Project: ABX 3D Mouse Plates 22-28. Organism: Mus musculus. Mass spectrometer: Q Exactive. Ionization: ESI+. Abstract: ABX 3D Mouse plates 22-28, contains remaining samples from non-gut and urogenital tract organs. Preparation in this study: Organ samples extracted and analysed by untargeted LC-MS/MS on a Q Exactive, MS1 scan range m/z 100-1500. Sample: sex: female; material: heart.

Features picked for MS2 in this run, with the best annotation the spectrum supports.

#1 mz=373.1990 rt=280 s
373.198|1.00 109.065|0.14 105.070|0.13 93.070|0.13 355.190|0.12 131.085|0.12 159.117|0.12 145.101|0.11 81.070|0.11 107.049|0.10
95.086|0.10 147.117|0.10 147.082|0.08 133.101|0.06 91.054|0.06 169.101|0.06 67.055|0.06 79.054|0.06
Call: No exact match. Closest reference: Bufarenogin, CC12CCC(O)CC1CCC1C2C(=O)C(O)C2(C)C(c3ccc(=O)oc3)CCC12O ([M+H]+ 417.2272), shifted by -44.0262 (-C2H4O). So [M+H]+ of C22H28O5. Treat the relationship as a lead only.
Fragment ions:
67.055 = C5H7+
79.054 = C6H7+
81.070 = C6H9+
91.054 = C7H7+
93.070 = C7H9+
95.086 = C7H11+
105.070 = C8H9+
107.049 = C7H7O+
109.065 = C7H9O+
131.085 = C10H11+
133.101 = C10H13+
145.101 = C11H13+
147.117 = C11H15+
159.117 = C12H15+
169.101 = C13H13+
355.190 = C22H27O4+ loss of H2O
373.198 = precursor

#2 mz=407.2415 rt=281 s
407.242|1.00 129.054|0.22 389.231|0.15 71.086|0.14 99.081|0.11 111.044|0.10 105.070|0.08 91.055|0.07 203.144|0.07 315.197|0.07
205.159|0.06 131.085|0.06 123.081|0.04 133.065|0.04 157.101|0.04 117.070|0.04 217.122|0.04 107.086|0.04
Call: Best ion formula, uncertain: C23H35O6+. This ion alone may not settle the call.
Fragment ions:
71.086 = C5H11+
91.055 = C7H7+
99.081 = C6H11O+
105.070 = C8H9+
107.086 = C8H11+
111.044 = C6H7O2+
117.070 = C9H9+
123.081 = C8H11O+
129.054 = C6H9O3+
131.085 = C10H11+
133.065 = C9H9O+
157.101 = C12H13+
203.144 = C14H19O+
205.159 = C14H21O+
217.122 = C14H17O2+
315.197 = C20H27O3+ loss of C3H8O3
389.231 = C23H33O5+ loss of H2O
407.242 = precursor

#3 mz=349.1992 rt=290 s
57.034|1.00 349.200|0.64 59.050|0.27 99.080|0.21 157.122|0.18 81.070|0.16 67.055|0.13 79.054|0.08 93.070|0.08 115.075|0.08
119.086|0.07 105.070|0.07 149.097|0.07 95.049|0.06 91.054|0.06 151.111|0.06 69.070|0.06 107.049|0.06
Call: The ion is C20H29O5+.
Fragment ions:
57.034 = C3H5O+
59.050 = C3H7O+
67.055 = C5H7+
69.070 = C5H9+
79.054 = C6H7+
81.070 = C6H9+
91.054 = C7H7+
93.070 = C7H9+
95.049 = C6H7O+
99.080 = C6H11O+
105.070 = C8H9+
107.049 = C7H7O+
115.075 = C6H11O2+
119.086 = C9H11+
149.097 = C10H13O+
151.111 = C10H15O+
157.122 = C9H17O2+
349.200 = precursor

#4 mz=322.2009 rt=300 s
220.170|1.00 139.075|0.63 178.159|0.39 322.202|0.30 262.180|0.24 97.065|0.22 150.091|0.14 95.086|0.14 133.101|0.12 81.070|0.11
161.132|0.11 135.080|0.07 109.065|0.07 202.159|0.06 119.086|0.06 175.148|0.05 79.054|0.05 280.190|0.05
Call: Best ion formula, uncertain: C18H28NO4+.
Fragment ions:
79.054 = C6H7+
81.070 = C6H9+
95.086 = C7H11+
97.065 = C6H9O+
109.065 = C7H9O+
119.086 = C9H11+
133.101 = C10H13+
135.080 = C9H11O+
139.075 = C8H11O2+
150.091 = C9H12NO+
161.132 = C12H17+
175.148 = C13H19+
178.159 = C12H20N+
202.159 = C14H20N+
220.170 = C14H22NO+
262.180 = C16H24NO2+ loss of C2H4O2
280.190 = C16H26NO3+ loss of C2H2O
322.202 = precursor

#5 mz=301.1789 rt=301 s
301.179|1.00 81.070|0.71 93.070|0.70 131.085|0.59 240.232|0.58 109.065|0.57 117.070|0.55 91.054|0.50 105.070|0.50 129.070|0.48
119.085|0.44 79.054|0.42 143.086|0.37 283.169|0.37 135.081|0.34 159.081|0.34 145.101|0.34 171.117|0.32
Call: The ion is C19H25O3+.
Fragment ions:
79.054 = C6H7+
81.070 = C6H9+
91.054 = C7H7+
93.070 = C7H9+
105.070 = C8H9+
109.065 = C7H9O+
117.070 = C9H9+
119.085 = C9H11+
129.070 = C10H9+
131.085 = C10H11+
135.081 = C9H11O+
143.086 = C11H11+
145.101 = C11H13+
159.081 = C11H11O+
171.117 = C13H15+
283.169 = C19H23O2+ loss of H2O
301.179 = precursor

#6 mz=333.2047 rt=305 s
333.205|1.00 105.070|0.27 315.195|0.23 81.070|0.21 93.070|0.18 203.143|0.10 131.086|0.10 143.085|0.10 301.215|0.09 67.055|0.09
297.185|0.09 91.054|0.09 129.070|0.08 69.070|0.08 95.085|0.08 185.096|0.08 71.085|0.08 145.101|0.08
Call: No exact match. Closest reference: Prostaglandin A1, CCCCCC(O)C=CC1C=CC(=O)C1CCCCCCC(=O)O ([M+H-H2O]+ 319.2268), shifted by +13.9793 (+O -H2). That gives C20H29O4+. The formula is firmer than the structure.
Fragment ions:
67.055 = C5H7+
69.070 = C5H9+
81.070 = C6H9+
91.054 = C7H7+
93.070 = C7H9+
95.085 = C7H11+
105.070 = C8H9+
129.070 = C10H9+
131.086 = C10H11+
143.085 = C11H11+
145.101 = C11H13+
185.096 = C13H13O+
203.143 = C14H19O+
297.185 = C20H25O2+ loss of 2 H2O
315.195 = C20H27O3+ loss of H2O
333.205 = precursor

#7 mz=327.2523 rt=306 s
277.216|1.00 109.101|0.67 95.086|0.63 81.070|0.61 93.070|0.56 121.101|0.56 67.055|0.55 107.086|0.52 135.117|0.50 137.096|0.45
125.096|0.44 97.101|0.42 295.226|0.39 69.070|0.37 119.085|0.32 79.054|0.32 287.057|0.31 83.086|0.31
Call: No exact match. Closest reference: FA 18:1;O methyl ester ([M+H-H2O]+ 295.2632), shifted by +31.9898 (+O2). Ion formula C19H35O4+. The link is tentative.
Fragment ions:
67.055 = C5H7+
69.070 = C5H9+
79.054 = C6H7+
81.070 = C6H9+
83.086 = C6H11+
93.070 = C7H9+
95.086 = C7H11+
97.101 = C7H13+
107.086 = C8H11+
109.101 = C8H13+
119.085 = C9H11+
121.101 = C9H13+
125.096 = C8H13O+
135.117 = C10H15+
137.096 = C9H13O+
277.216 = C18H29O2+ loss of CH6O2
295.226 = C18H31O3+ loss of CH4O

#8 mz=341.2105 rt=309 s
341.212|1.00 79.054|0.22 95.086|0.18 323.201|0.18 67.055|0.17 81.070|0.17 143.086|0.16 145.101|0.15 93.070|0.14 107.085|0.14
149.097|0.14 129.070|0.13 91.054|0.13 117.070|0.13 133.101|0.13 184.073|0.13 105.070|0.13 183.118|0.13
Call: Precursor ion composition C22H29O3+; no structure assigned.
Fragment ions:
67.055 = C5H7+
79.054 = C6H7+
81.070 = C6H9+
91.054 = C7H7+
93.070 = C7H9+
95.086 = C7H11+
105.070 = C8H9+
107.085 = C8H11+
117.070 = C9H9+
129.070 = C10H9+
133.101 = C10H13+
143.086 = C11H11+
145.101 = C11H13+
149.097 = C10H13O+
183.118 = C14H15+
323.201 = C22H27O2+ loss of H2O
341.212 = precursor

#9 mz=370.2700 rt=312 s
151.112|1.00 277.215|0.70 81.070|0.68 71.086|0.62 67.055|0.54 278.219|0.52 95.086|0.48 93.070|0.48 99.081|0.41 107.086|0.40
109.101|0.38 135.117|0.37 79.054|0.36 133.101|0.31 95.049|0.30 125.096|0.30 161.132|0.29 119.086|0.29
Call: Formula only (level 4): C19H35N3O4, [M+H]+.
Fragment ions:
67.055 = C5H7+
71.086 = C5H11+
79.054 = C6H7+
81.070 = C6H9+
93.070 = C7H9+
95.049 = C6H7O+
95.086 = C7H11+
99.081 = C6H11O+
107.086 = C8H11+
109.101 = C8H13+
119.086 = C9H11+
125.096 = C8H13O+
133.101 = C10H13+
135.117 = C10H15+
151.112 = C10H15O+
161.132 = C12H17+

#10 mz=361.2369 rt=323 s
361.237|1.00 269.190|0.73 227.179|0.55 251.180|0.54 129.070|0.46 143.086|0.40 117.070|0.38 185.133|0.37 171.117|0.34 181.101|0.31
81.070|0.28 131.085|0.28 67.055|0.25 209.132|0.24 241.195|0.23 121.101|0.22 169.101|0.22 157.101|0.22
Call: The ion is C22H33O4+.
Fragment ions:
67.055 = C5H7+
81.070 = C6H9+
117.070 = C9H9+
121.101 = C9H13+
129.070 = C10H9+
131.085 = C10H11+
143.086 = C11H11+
157.101 = C12H13+
169.101 = C13H13+
171.117 = C13H15+
181.101 = C14H13+
185.133 = C14H17+
227.179 = C17H23+
241.195 = C18H25+
251.180 = C19H23+
269.190 = C19H25O+ loss of C3H8O3
361.237 = precursor

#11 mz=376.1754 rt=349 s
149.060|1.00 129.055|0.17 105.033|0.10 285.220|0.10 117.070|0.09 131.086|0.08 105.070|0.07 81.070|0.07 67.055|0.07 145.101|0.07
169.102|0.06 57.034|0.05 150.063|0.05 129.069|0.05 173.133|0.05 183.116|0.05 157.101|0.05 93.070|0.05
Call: Ion C20H26NO6+, likely [M+NH4]+ of C20H22O6; structure open.
Fragment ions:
57.034 = C3H5O+
67.055 = C5H7+
81.070 = C6H9+
93.070 = C7H9+
105.033 = C7H5O+
105.070 = C8H9+
117.070 = C9H9+
129.055 = C6H9O3+
129.069 = C10H9+
131.086 = C10H11+
145.101 = C11H13+
149.060 = C9H9O2+
157.101 = C12H13+
169.102 = C13H13+
173.133 = C13H17+
183.116 = C14H15+

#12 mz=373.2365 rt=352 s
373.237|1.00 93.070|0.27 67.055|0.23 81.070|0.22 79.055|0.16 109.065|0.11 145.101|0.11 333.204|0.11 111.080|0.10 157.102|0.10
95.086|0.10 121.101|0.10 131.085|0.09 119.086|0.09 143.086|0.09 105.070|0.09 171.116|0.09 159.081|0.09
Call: The ion is best explained as C23H33O4+.
Fragment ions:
67.055 = C5H7+
79.055 = C6H7+
81.070 = C6H9+
93.070 = C7H9+
95.086 = C7H11+
105.070 = C8H9+
109.065 = C7H9O+
111.080 = C7H11O+
119.086 = C9H11+
121.101 = C9H13+
131.085 = C10H11+
143.086 = C11H11+
145.101 = C11H13+
157.102 = C12H13+
159.081 = C11H11O+
171.116 = C13H15+
373.237 = precursor

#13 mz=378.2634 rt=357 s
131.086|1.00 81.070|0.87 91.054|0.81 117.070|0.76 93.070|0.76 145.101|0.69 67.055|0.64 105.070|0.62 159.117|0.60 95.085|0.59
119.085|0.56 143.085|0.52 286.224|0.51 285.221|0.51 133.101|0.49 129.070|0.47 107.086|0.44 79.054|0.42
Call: The ion is C22H36NO4+.
Fragment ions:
67.055 = C5H7+
79.054 = C6H7+
81.070 = C6H9+
91.054 = C7H7+
93.070 = C7H9+
95.085 = C7H11+
105.070 = C8H9+
107.086 = C8H11+
117.070 = C9H9+
119.085 = C9H11+
129.070 = C10H9+
131.086 = C10H11+
133.101 = C10H13+
143.085 = C11H11+
145.101 = C11H13+
159.117 = C12H15+
285.221 = C20H29O+ loss of C2H7NO3

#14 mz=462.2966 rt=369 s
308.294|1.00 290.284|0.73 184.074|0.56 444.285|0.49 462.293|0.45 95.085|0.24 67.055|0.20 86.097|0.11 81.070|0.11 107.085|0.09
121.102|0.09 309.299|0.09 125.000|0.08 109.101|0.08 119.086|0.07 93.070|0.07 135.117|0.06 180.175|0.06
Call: The ion is C23H45NO6P+.
Fragment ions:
67.055 = C5H7+
81.070 = C6H9+
86.097 = C5H12N+
93.070 = C7H9+
95.085 = C7H11+
107.085 = C8H11+
109.101 = C8H13+
119.086 = C9H11+
121.102 = C9H13+
125.000 = C2H6O4P+
135.117 = C10H15+
180.175 = C12H22N+
184.074 = C5H15NO4P+
290.284 = C20H36N+
308.294 = C20H38NO+
462.293 = precursor

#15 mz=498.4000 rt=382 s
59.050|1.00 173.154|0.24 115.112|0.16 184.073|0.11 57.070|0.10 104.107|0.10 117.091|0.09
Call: Ion C25H56NO8+, likely [M+NH4]+ of C25H52O8; structure open. Class: Organooxygen compounds.
Candidates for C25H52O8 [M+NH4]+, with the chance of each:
CCCCOCC(C)OCC(C)OCC(C)OCC(C)OCC(C)OCC(C)OCC(C)O, p=0.25
CCCCOC(C)COC(C)COC(C)COC(C)COC(C)COC(C)COC(C)CO, p=0.07
something else, p=0.68
Fragment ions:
57.070 = C4H9+
59.050 = C3H7O+
115.112 = C7H15O+
117.091 = C6H13O2+
173.154 = C10H21O2+
184.073 = C9H12O4+•

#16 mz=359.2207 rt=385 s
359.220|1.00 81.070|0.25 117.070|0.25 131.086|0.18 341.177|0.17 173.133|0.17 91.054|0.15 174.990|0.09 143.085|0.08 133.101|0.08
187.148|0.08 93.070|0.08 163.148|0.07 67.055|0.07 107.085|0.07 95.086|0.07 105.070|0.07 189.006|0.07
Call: The ion is C22H31O4+.
Fragment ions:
67.055 = C5H7+
81.070 = C6H9+
91.054 = C7H7+
93.070 = C7H9+
95.086 = C7H11+
105.070 = C8H9+
107.085 = C8H11+
117.070 = C9H9+
131.086 = C10H11+
133.101 = C10H13+
143.085 = C11H11+
163.148 = C12H19+
173.133 = C13H17+
187.148 = C14H19+
359.220 = precursor

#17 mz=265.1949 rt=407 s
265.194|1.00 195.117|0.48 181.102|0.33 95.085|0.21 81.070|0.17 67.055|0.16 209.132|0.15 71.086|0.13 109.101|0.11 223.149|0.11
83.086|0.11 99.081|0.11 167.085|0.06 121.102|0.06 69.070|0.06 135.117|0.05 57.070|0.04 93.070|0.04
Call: The ion is C20H25+.
Fragment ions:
57.070 = C4H9+
67.055 = C5H7+
69.070 = C5H9+
71.086 = C5H11+
81.070 = C6H9+
83.086 = C6H11+
93.070 = C7H9+
95.085 = C7H11+
109.101 = C8H13+
121.102 = C9H13+
135.117 = C10H15+
167.085 = C13H11+ loss of C7H14
181.102 = C14H13+ loss of C6H12
195.117 = C15H15+ loss of C5H10
209.132 = C16H17+ loss of C4H8
223.149 = C17H19+ loss of C3H6
265.194 = precursor

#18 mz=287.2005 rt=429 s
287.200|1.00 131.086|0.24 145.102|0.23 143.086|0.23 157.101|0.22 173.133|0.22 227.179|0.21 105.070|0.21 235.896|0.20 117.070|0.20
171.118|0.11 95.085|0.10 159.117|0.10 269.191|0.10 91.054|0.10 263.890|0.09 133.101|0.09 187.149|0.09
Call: The ion is C19H27O2+.
Fragment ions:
91.054 = C7H7+
95.085 = C7H11+
105.070 = C8H9+
117.070 = C9H9+
131.086 = C10H11+
133.101 = C10H13+
143.086 = C11H11+
145.102 = C11H13+
157.101 = C12H13+
159.117 = C12H15+
171.118 = C13H15+
173.133 = C13H17+
187.149 = C14H19+
227.179 = C17H23+ loss of C2H4O2
269.191 = C19H25O+ loss of H2O
287.200 = precursor

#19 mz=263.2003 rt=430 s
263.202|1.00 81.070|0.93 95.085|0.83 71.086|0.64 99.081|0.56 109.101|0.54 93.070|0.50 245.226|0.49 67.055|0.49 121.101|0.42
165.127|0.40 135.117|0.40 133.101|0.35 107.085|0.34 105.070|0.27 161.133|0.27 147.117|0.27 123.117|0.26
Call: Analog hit: FA 18:2;O | [M+H-H2O]+ | delta -16.0313 | -CH4. That gives C17H27O2+. The scaffold is a hypothesis.
Fragment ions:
67.055 = C5H7+
71.086 = C5H11+
81.070 = C6H9+
93.070 = C7H9+
95.085 = C7H11+
99.081 = C6H11O+
105.070 = C8H9+
107.085 = C8H11+
109.101 = C8H13+
121.101 = C9H13+
123.117 = C9H15+
133.101 = C10H13+
135.117 = C10H15+
147.117 = C11H15+
161.133 = C12H17+
165.127 = C11H17O+ loss of C6H10O
263.202 = precursor

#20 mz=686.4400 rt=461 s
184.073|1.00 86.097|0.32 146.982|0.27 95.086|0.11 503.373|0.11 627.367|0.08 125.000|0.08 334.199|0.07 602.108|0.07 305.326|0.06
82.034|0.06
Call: The ion is C34H66NNaO9P+. Class: Glycerophospholipids.
Fragment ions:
86.097 = C5H12N+
95.086 = C7H11+
146.982 = C2H5NaO4P+
334.199 = C17H29NNaO4+

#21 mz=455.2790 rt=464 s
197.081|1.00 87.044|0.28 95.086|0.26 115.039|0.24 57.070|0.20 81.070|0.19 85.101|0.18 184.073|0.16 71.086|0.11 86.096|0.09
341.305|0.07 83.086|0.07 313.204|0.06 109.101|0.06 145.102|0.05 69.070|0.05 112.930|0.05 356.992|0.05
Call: Precursor ion composition C28H39O5+; no structure assigned.
Fragment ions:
57.070 = C4H9+
69.070 = C5H9+
71.086 = C5H11+
81.070 = C6H9+
83.086 = C6H11+
85.101 = C6H13+
87.044 = C4H7O2+
95.086 = C7H11+
109.101 = C8H13+
115.039 = C5H7O3+
145.102 = C11H13+
184.073 = C9H12O4+•
197.081 = C10H13O4+

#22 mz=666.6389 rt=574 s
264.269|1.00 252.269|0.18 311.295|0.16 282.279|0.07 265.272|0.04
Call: The ion is C42H84NO4+. Class: Sphingolipids.
Fragment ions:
252.269 = C17H34N+
264.269 = C18H34N+
282.279 = C18H36NO+
311.295 = C20H39O2+

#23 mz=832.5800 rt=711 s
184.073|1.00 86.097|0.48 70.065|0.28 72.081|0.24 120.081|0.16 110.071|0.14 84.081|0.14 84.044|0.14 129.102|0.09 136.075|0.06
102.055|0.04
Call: PC 40:7, C48H82NO8P, [M+H]+; phosphatidylcholine by its class-specific fragments.
Fragment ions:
70.065 = C4H8N+
72.081 = C4H10N+
84.044 = C4H6NO+
84.081 = C5H10N+
86.097 = C5H12N+
102.055 = C4H8NO2+
120.081 = C8H10N+
136.075 = C8H10NO+
184.073 = C5H15NO4P+
